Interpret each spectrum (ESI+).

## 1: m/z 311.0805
92.050;149 "C6H6N+"
108.045;273 "C6H6NO+"
149.071;73
155.069;67
156.011;529 "C6H6NO2S+"
156.077;758 "C6H10N3O2+"
157.081;54
218.023;108
245.103;160 "C12H13N4O2+ (H2O2S lost)"
311.080;999 "precursor"
Level 2: Sulfadimethoxine | C12H14N4O4S | [M+H]+ | COc1cc(NS(=O)(=O)c2ccc(N)cc2)nc(OC)n1 The spectrum does not separate it from Sulfadoxine (COc1ncnc(NS(=O)(=O)c2ccc(N)cc2)c1OC). Class: Benzenoids > Benzene and substituted derivatives. Observed at 3.3 min.

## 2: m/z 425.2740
85.065;222 "C5H9O+"
87.045;496 "C4H7O2+"
89.060;273 "C4H9O2+"
103.076;999 "C5H11O2+"
104.079;66
117.091;67 "C6H13O2+"
129.091;189 "C7H13O2+"
133.086;111 "C6H13O3+"
147.101;169 "C7H15O3+"
173.117;45 "C9H17O3+"
C20H41O9+; most likely C20H40O9 as [M+H]+. No structure assigned. Likely class: Organooxygen compounds. Observed at 3.3 min.
Possible structures for C20H40O9 [M+H]+ (probability): C=CCOCCOCCOCCOCCOCCOCCOCCOCCOC, p=0.47; C=C(C)OCCOCCOCCOCCOCCOCCOCCOCCOC (in silico), p=0.03; none of these, p=0.50

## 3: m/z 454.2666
89.060;185 "C4H9O2+"
111.044;220 "C6H7O2+"
155.070;999
156.074;200
173.081;735
174.084;174
217.107;420 "C10H17O5+"
218.110;160
261.133;338 "C12H21O6+"
437.238;261 "C20H37O10+ (NH3 lost)"
The ion is C20H40NO10+. Another ion of the same compound would help confirm this. Observed at 3.3 min.

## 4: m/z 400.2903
87.081;257 "C5H11O+"
89.060;624 "C4H9O2+"
103.076;999 "C5H11O2+"
117.091;63 "C6H13O2+"
131.107;407 "C7H15O2+"
133.086;121 "C6H13O3+"
147.101;354 "C7H15O3+"
175.133;150 "C9H19O3+"
383.263;66 "C18H39O8+ (NH3 lost)"
400.290;162 "precursor"
C18H42NO8+; most likely C18H38O8 as [M+NH4]+. No structure assigned. Likely class: Organooxygen compounds. Observed at 3.4 min.
Possible structures for C18H38O8 [M+NH4]+ (probability): CCCOCCOCCOCCOCCOCCOCCOCCOC, p=0.30; COCCOCCOCCOCCOCCOCCOCCOC(C)C, p=0.09; none of these, p=0.61

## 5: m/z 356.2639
87.081;237 "C5H11O+"
89.060;571 "C4H9O2+"
103.076;999 "C5H11O2+"
104.079;67
131.107;413 "C7H15O2+"
133.086;121 "C6H13O3+"
147.101;371 "C7H15O3+"
175.133;151 "C9H19O3+"
339.237;110 "C16H35O7+ (NH3 lost)"
356.264;136 "precursor"
C16H38NO7+; most likely C16H34O7 as [M+NH4]+. No structure assigned. Likely class: Organooxygen compounds. Observed at 3.3 min.
Possible structures for C16H34O7 [M+NH4]+ (probability): CCCOCCOCCOCCOCCOCCOCCOC, p=0.26; COCCOCCOCCOCCOCCOCCOC(C)C, p=0.12; none of these, p=0.62

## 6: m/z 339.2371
87.081;209 "C5H11O+"
89.060;819 "C4H9O2+"
103.076;999 "C5H11O2+"
114.092;234
123.092;231
129.091;235 "C7H13O2+"
131.107;249 "C7H15O2+"
149.071;330
158.117;223
193.097;212
C16H35O7+; most likely C16H34O7 as [M+H]+. No structure assigned. Likely class: Organooxygen compounds. Observed at 3.4 min.
Possible structures for C16H34O7 [M+H]+ (probability): CCCOCCOCCOCCOCCOCCOCCOC, p=0.30; COCCOCCOCCOCCOCCOCCOC(C)C, p=0.11; none of these, p=0.59

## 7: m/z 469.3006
85.065;239 "C5H9O+"
87.045;517 "C4H7O2+"
89.060;268 "C4H9O2+"
103.076;999 "C5H11O2+"
104.079;61
117.091;74 "C6H13O2+"
129.091;212 "C7H13O2+"
133.086;131 "C6H13O3+"
147.101;191 "C7H15O3+"
173.117;48 "C9H17O3+"
The ion is C22H45O10+. Likely class: Organooxygen compounds. Observed at 3.4 min.

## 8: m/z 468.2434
111.044;290 "C6H7O2+"
155.070;786
173.081;854
174.084;85
217.107;999 "C10H17O5+"
218.110;124
261.133;118 "C12H21O6+"
389.180;82 "C18H29O9+ (C2H9NO2 lost)"
433.206;326 "C20H33O10+ (H2O + NH3 lost)"
434.210;85
C20H38NO11+; most likely C20H34O11 as [M+NH4]+. No structure assigned. Likely class: Carboxylic acids and derivatives. Observed at 3.3 min.
Possible structures for C20H34O11 [M+NH4]+ (probability): O=C(O)CCCCC(=O)OCCOCCOCCOCCOC(=O)CCCCC(=O)O, p=0.07; O=C(CCCCC(=O)OCCOCCOC(=O)CCCCC(=O)OCCO)OCCO (in silico), p=0.05; none of these, p=0.88

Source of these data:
Organism or sample type: Homo sapiens
Instrument: Q Exactive
Preparation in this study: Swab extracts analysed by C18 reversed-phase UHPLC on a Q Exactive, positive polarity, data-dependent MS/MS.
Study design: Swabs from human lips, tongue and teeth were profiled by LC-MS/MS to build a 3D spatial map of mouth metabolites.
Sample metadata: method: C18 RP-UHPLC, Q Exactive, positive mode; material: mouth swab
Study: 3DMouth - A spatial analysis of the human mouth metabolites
Keywords: Human, Swab, Mouth, Teeth
MassIVE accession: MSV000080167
